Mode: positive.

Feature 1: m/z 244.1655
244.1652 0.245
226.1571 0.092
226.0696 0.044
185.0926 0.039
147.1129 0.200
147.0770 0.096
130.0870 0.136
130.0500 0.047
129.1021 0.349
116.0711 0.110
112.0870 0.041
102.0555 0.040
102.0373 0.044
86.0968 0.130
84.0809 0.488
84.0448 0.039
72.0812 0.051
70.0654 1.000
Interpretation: Level 3: related to the [M+H]+ ion of Lysyl-Isoleucine, CCC(C)C(NC(=O)C(N)CCCCN)C(=O)O, with -CH4 (-16.0313 Da). Ion C11H22N3O3+, neutral C11H21N3O3. The scaffold is a hypothesis. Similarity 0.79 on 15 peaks. Retention 0.4 min.
Assigned peaks: 244.1652 C11H22N3O3+ precursor; 147.1129 C6H15N2O2+; 147.0770 C5H11N2O3+; 130.0870 C6H12NO2+; 130.0500 C5H8NO3+; 129.1021 C6H13N2O+; 116.0711 C5H10NO2+; 102.0555 C4H8NO2+; 86.0968 C5H12N+; 84.0809 C5H10N+; 84.0448 C4H6NO+; 72.0812 C4H10N+; 70.0654 C4H8N+

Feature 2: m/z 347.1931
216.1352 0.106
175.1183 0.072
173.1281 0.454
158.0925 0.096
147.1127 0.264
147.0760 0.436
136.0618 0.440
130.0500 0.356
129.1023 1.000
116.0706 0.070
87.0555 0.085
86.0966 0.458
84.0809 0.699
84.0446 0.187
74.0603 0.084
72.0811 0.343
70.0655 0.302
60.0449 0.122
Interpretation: Likely formula C14H26N4O6 ([M+H]+, ion C14H27N4O6+). Estimated probability 0.95. Retention 0.4 min.
Assigned peaks: 175.1183 C6H15N4O2+; 173.1281 C8H17N2O2+; 158.0925 C6H12N3O2+; 147.1127 C6H15N2O2+; 147.0760 C5H11N2O3+; 130.0500 C5H8NO3+; 129.1023 C6H13N2O+; 116.0706 C5H10NO2+; 87.0555 C3H7N2O+; 86.0966 C5H12N+; 84.0809 C5H10N+; 84.0446 C4H6NO+; 74.0603 C3H8NO+; 72.0811 C4H10N+; 70.0655 C4H8N+; 60.0449 C2H6NO+

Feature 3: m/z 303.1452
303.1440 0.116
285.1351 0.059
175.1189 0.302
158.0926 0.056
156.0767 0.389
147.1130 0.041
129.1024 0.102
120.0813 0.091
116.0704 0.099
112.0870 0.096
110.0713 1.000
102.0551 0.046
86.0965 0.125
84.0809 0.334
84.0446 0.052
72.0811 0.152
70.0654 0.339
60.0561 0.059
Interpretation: Likely formula C15H18N4O3 ([M+H]+, ion C15H19N4O3+). Class: Carboxylic acids and derivatives. Estimated probability 0.90. Retention 0.4 min.
Possible structures for C15H18N4O3 [M+H]+ (probability): 17% Histidinyl-Phenylalanine, NC(Cc1cnc[nH]1)C(=O)NC(Cc1ccccc1)C(=O)O; 6% Phe-his, NC(Cc1ccccc1)C(=O)NC(Cc1cnc[nH]1)C(=O)O; 77% something else
Assigned peaks: 303.1440 C15H19N4O3+ precursor; 285.1351 C15H17N4O2+; 158.0926 C6H12N3O2+; 156.0767 C6H10N3O2+; 129.1024 C6H13N2O+; 120.0813 C8H10N+; 116.0704 C5H10NO2+; 112.0870 C5H10N3+; 110.0713 C5H8N3+; 102.0551 C4H8NO2+; 86.0965 C5H12N+; 84.0809 C5H10N+; 84.0446 C4H6NO+; 72.0811 C4H10N+; 70.0654 C4H8N+

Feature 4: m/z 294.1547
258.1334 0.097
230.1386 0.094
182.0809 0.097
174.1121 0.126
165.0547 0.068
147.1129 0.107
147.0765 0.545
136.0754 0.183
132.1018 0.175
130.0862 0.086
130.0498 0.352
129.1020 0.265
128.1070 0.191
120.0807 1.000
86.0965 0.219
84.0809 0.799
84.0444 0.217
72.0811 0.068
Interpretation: Ion formula C12H24NO7+; adduct and structure open. This ion alone may not settle the call. Estimated probability 0.97. Retention 0.4 min.
Assigned peaks: 258.1334 C12H20NO5+; 230.1386 C11H20NO4+; 182.0809 C9H12NO3+; 174.1121 C8H16NO3+; 165.0547 C9H9O3+; 136.0754 C8H10NO+; 132.1018 C6H14NO2+; 130.0862 C6H12NO2+; 130.0498 C5H8NO3+; 128.1070 C7H14NO+; 120.0807 C8H10N+; 86.0965 C5H12N+; 84.0809 C5H10N+; 84.0444 C4H6NO+; 72.0811 C4H10N+

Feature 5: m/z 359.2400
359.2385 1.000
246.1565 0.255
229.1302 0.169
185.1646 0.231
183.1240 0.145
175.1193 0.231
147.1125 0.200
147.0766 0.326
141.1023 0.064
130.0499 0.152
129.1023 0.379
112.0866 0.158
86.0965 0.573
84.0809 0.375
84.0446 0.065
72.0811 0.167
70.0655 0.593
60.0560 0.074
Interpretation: Likely formula C15H30N6O4 ([M+H]+, ion C15H31N6O4+). Estimated probability 0.99. Retention 0.5 min.
Assigned peaks: 359.2385 C15H31N6O4+ precursor; 246.1565 C9H20N5O3+; 229.1302 C9H17N4O3+; 185.1646 C10H21N2O+; 183.1240 C8H15N4O+; 175.1193 C6H15N4O2+; 147.1125 C6H15N2O2+; 147.0766 C5H11N2O3+; 141.1023 C7H13N2O+; 130.0499 C5H8NO3+; 129.1023 C6H13N2O+; 112.0866 C5H10N3+; 86.0965 C5H12N+; 84.0809 C5H10N+; 84.0446 C4H6NO+; 72.0811 C4H10N+; 70.0655 C4H8N+

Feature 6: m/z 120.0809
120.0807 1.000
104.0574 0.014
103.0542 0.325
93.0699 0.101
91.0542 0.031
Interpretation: Ion formula C8H10N+; adduct and structure open. Estimated probability 1.00. Retention 0.5 min.
Assigned peaks: 120.0807 C8H10N+ precursor; 103.0542 C8H7+; 93.0699 C7H9+; 91.0542 C7H7+

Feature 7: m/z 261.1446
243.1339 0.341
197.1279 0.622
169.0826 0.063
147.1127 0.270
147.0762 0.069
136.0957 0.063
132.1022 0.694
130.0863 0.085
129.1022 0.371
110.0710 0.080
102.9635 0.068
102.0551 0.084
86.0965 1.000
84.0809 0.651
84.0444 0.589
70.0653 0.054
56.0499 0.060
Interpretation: Likely formula C11H20N2O5 ([M+H]+, ion C11H21N2O5+). Estimated probability 0.96. Retention 0.6 min.
Possible structures for C11H20N2O5 [M+H]+ (probability): 19% Glu-Leu, CC(C)CC(NC(=O)C(N)CCC(=O)O)C(=O)O; 10% glutamylisoleucine, CCC(C)C(NC(=O)C(N)CCC(=O)O)C(=O)O; 71% something else
Assigned peaks: 243.1339 C11H19N2O4+; 197.1279 C10H17N2O2+; 169.0826 C4H13N2O5+; 147.1127 C6H15N2O2+; 147.0762 C5H11N2O3+; 132.1022 C6H14NO2+; 130.0863 C6H12NO2+; 129.1022 C6H13N2O+; 102.0551 C4H8NO2+; 86.0965 C5H12N+; 84.0809 C5H10N+; 84.0444 C4H6NO+; 70.0653 C4H8N+; 56.0499 C3H6N+

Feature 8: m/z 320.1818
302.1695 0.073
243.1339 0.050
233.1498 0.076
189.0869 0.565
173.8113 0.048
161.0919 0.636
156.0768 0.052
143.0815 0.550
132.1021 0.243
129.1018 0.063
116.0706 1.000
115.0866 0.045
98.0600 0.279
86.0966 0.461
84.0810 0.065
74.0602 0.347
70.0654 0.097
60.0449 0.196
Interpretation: Likely formula C13H25N3O6 ([M+H]+, ion C13H26N3O6+). Class: Carboxylic acids and derivatives. Estimated probability 0.98. Retention 0.7 min.
Possible structures for C13H25N3O6 [M+H]+ (probability): 11% Ser-Thr-Ile, CCC(C)C(NC(=O)C(NC(=O)C(N)CO)C(C)O)C(=O)O; 10% Ser-Thr-Leu, CC(C)CC(NC(=O)C(NC(=O)C(N)CO)C(C)O)C(=O)O; 79% something else
Assigned peaks: 243.1339 C11H19N2O4+; 233.1498 C10H21N2O4+; 189.0869 C7H13N2O4+; 161.0919 C6H13N2O3+; 156.0768 C6H10N3O2+; 143.0815 C6H11N2O2+; 132.1021 C6H14NO2+; 129.1018 C6H13N2O+; 116.0706 C5H10NO2+; 115.0866 C5H11N2O+; 98.0600 C5H8NO+; 86.0966 C5H12N+; 84.0810 C5H10N+; 74.0602 C3H8NO+; 70.0654 C4H8N+; 60.0449 C2H6NO+

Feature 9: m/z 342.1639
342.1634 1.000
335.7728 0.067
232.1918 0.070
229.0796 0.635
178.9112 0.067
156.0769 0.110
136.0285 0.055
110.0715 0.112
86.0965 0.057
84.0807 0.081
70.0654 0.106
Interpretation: Likely formula C13H25N3O6 ([M+Na]+, ion C13H25N3NaO6+). Class: Carboxylic acids and derivatives. This ion alone may not settle the call. Estimated probability 0.93. Retention 0.7 min.
Assigned peaks: 342.1634 C13H25N3NaO6+ precursor; 229.0796 C7H14N2NaO5+; 156.0769 C6H10N3O2+; 110.0715 C5H8N3+; 86.0965 C5H12N+; 84.0807 C5H10N+; 70.0654 C4H8N+

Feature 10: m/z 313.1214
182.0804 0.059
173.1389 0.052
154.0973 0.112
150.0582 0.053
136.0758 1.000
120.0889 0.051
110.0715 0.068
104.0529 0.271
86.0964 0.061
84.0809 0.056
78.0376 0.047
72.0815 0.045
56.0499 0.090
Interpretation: Likely formula C14H20N2O4S ([M+H]+, ion C14H21N2O4S+). Class: Carboxylic acids and derivatives. Estimated probability 0.99. Retention 0.8 min.
Possible structures for C14H20N2O4S [M+H]+ (probability): 9% Tyr-Met, CSCCC(NC(=O)C(N)Cc1ccc(O)cc1)C(=O)O; 9% Methionyl-tyrosine, CSCCC(N)C(=O)NC(Cc1ccc(O)cc1)C(=O)O; 82% something else
Assigned peaks: 182.0804 C9H12NO3+; 150.0582 C5H12NO2S+; 136.0758 C8H10NO+; 104.0529 C4H10NS+; 86.0964 C5H12N+; 84.0809 C5H10N+; 78.0376 C2H8NS+; 72.0815 C4H10N+; 56.0499 C3H6N+

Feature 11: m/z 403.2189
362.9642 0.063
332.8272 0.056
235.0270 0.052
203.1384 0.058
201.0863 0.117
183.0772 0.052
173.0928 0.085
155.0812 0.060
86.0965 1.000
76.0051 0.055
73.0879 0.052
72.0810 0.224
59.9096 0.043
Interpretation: Likely formula C17H30N4O7 ([M+H]+, ion C17H31N4O7+). Estimated probability 0.97. Retention 0.9 min.
Assigned peaks: 203.1384 C9H19N2O3+; 201.0863 C8H13N2O4+; 183.0772 C8H11N2O3+; 173.0928 C7H13N2O3+; 155.0812 C7H11N2O2+; 86.0965 C5H12N+; 72.0810 C4H10N+

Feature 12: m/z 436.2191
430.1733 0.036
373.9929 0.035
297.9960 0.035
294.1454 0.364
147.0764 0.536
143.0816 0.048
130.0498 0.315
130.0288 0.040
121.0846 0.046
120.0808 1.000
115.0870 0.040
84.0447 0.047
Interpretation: Likely formula C20H29N5O6 ([M+H]+, ion C20H30N5O6+). Class: Polypeptides. Estimated probability 0.96. Retention 0.9 min.
Possible structures for C20H29N5O6 [M+H]+ (probability): 20% CC(N)C(=O)NC(C)C(=O)NC(Cc1ccccc1)C(=O)NC(CCC(N)=O)C(=O)O (in silico); 80% something else
Assigned peaks: 294.1454 C14H20N3O4+; 147.0764 C5H11N2O3+; 143.0816 C6H11N2O2+; 130.0498 C5H8NO3+; 120.0808 C8H10N+; 84.0447 C4H6NO+

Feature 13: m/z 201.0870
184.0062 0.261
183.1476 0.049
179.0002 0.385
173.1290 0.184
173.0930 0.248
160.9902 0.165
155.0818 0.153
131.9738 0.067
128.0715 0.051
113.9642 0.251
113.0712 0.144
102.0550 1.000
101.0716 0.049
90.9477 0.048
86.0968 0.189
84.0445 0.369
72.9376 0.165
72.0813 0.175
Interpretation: Ion formula C8H13N2O4+; adduct and structure open. Estimated probability 1.00. Retention 1.1 min.
Assigned peaks: 173.0930 C7H13N2O3+; 155.0818 C7H11N2O2+; 128.0715 C6H10NO2+; 113.0712 C5H9N2O+; 102.0550 C4H8NO2+; 101.0716 C4H9N2O+; 86.0968 C5H12N+; 84.0445 C4H6NO+; 72.0813 C4H10N+

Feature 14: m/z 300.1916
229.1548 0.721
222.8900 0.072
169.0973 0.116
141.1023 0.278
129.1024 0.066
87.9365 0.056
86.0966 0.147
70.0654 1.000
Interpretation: Likely formula C14H25N3O4 ([M+H]+, ion C14H26N3O4+). Estimated probability 0.99. Retention 1.2 min.
Possible structures for C14H25N3O4 [M+H]+ (probability): 48% Ala-Pro-Ile, CCC(C)C(NC(=O)C1CCCN1C(=O)C(C)N)C(=O)O; 12% Ala-Pro-Leu, CC(C)CC(NC(=O)C1CCCN1C(=O)C(C)N)C(=O)O; 40% something else
Assigned peaks: 229.1548 C11H21N2O3+; 169.0973 C8H13N2O2+; 141.1023 C7H13N2O+; 129.1024 C6H13N2O+; 86.0966 C5H12N+; 70.0654 C4H8N+

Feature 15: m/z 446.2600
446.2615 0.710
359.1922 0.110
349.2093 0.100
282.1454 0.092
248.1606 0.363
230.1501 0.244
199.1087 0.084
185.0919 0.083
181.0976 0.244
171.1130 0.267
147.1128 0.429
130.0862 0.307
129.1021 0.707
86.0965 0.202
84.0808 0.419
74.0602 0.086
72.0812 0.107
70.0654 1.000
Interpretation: Likely formula C19H35N5O7 ([M+H]+, ion C19H36N5O7+). Class: Polypeptides. Estimated probability 1.00. Retention 2.1 min.
Possible structures for C19H35N5O7 [M+H]+ (probability): 22% CC(O)C(NC(=O)C1CCCN1)C(=O)NC(C(=O)NC(CCCCN)C(=O)O)C(C)O (in silico); 78% something else
Assigned peaks: 446.2615 C19H36N5O7+ precursor; 359.1922 C15H27N4O6+; 282.1454 C13H20N3O4+; 248.1606 C10H22N3O4+; 230.1501 C10H20N3O3+; 185.0919 C8H13N2O3+; 181.0976 C9H13N2O2+; 171.1130 C8H15N2O2+; 147.1128 C6H15N2O2+; 130.0862 C6H12NO2+; 129.1021 C6H13N2O+; 86.0965 C5H12N+; 84.0808 C5H10N+; 74.0602 C3H8NO+; 72.0812 C4H10N+; 70.0654 C4H8N+

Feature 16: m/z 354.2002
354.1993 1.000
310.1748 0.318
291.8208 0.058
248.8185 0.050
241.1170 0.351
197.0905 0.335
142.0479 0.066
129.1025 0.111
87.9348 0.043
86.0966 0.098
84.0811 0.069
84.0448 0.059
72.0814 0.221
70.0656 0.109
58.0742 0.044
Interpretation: Likely formula C15H29N3O5 ([M+Na]+, ion C15H29N3NaO5+). Estimated probability 0.93. Retention 2.1 min.
Possible structures for C15H29N3O5 [M+Na]+ (probability): 8% Thr-Val-Leu, CC(C)CC(NC(=O)C(NC(=O)C(N)C(C)O)C(C)C)C(=O)O; 4% Thr-Val-Ile, CCC(C)C(NC(=O)C(NC(=O)C(N)C(C)O)C(C)C)C(=O)O; 88% something else
Assigned peaks: 354.1993 C15H29N3NaO5+ precursor; 241.1170 C9H18N2NaO4+; 197.0905 C7H14N2NaO3+; 142.0479 C4H9NNaO3+; 129.1025 C6H13N2O+; 86.0966 C5H12N+; 84.0811 C5H10N+; 84.0448 C4H6NO+; 72.0814 C4H10N+; 70.0656 C4H8N+

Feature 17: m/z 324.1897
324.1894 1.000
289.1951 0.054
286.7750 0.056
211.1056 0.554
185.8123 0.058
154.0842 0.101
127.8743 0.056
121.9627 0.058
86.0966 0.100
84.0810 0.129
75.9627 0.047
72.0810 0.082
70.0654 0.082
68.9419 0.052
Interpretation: Likely formula C14H27N3O4 ([M+Na]+, ion C14H27N3NaO4+). Estimated probability 0.92. Retention 2.1 min.
Assigned peaks: 324.1894 C14H27N3NaO4+ precursor; 211.1056 C8H16N2NaO3+; 154.0842 C6H13NNaO2+; 86.0966 C5H12N+; 84.0810 C5H10N+; 72.0810 C4H10N+; 70.0654 C4H8N+

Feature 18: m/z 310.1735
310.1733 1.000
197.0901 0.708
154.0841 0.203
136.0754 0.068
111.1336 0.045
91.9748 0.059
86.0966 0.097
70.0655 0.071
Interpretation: Likely formula C13H25N3O4 ([M+Na]+, ion C13H25N3NaO4+). Estimated probability 0.97. Retention 2.2 min.
Assigned peaks: 310.1733 C13H25N3NaO4+ precursor; 197.0901 C7H14N2NaO3+; 154.0841 C6H13NNaO2+; 136.0754 C8H10NO+; 86.0966 C5H12N+; 70.0655 C4H8N+

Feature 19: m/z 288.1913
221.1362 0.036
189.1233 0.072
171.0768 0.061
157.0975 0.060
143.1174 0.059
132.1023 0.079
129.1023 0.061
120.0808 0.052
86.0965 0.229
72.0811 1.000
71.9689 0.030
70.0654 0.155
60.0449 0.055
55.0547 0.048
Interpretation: Likely formula C13H25N3O4 ([M+H]+, ion C13H26N3O4+). Class: Polypeptides. Estimated probability 0.98. Retention 2.3 min.
Possible structures for C13H25N3O4 [M+H]+ (probability): 36% Val-Gly-Ile, CCC(C)C(NC(=O)CNC(=O)C(N)C(C)C)C(=O)O; 9% Val-Gly-Leu, CC(C)CC(NC(=O)CNC(=O)C(N)C(C)C)C(=O)O; 55% something else
Assigned peaks: 189.1233 C8H17N2O3+; 171.0768 C7H11N2O3+; 157.0975 C7H13N2O2+; 143.1174 C7H15N2O+; 132.1023 C6H14NO2+; 129.1023 C6H13N2O+; 120.0808 C8H10N+; 86.0965 C5H12N+; 72.0811 C4H10N+; 70.0654 C4H8N+; 60.0449 C2H6NO+; 55.0547 C4H7+

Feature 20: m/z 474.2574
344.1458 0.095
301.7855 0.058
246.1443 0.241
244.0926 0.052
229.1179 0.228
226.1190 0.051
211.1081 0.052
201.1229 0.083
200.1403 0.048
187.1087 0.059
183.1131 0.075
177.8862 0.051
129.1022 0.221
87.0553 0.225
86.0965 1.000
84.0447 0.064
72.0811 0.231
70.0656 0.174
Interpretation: Likely formula C20H35N5O8 ([M+H]+, ion C20H36N5O8+). Estimated probability 0.95. Retention 2.3 min.
Assigned peaks: 344.1458 C14H22N3O7+; 246.1443 C10H20N3O4+; 244.0926 C9H14N3O5+; 229.1179 C10H17N2O4+; 226.1190 C10H16N3O3+; 211.1081 C10H15N2O3+; 201.1229 C9H17N2O3+; 187.1087 C8H15N2O3+; 183.1131 C9H15N2O2+; 129.1022 C6H13N2O+; 87.0553 C3H7N2O+; 86.0965 C5H12N+; 84.0447 C4H6NO+; 72.0811 C4H10N+; 70.0656 C4H8N+

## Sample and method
Source: Rattus norvegicus
Acquired on: Q Exactive
Study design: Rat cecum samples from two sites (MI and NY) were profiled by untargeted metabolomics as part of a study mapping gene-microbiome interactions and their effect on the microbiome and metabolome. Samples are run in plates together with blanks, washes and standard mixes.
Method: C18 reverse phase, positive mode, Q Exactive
Extract: 50% MeOH
Setting: site NY
Material: cecum
Data set: CMI - SEED - Cecum Metabolomics
MassIVE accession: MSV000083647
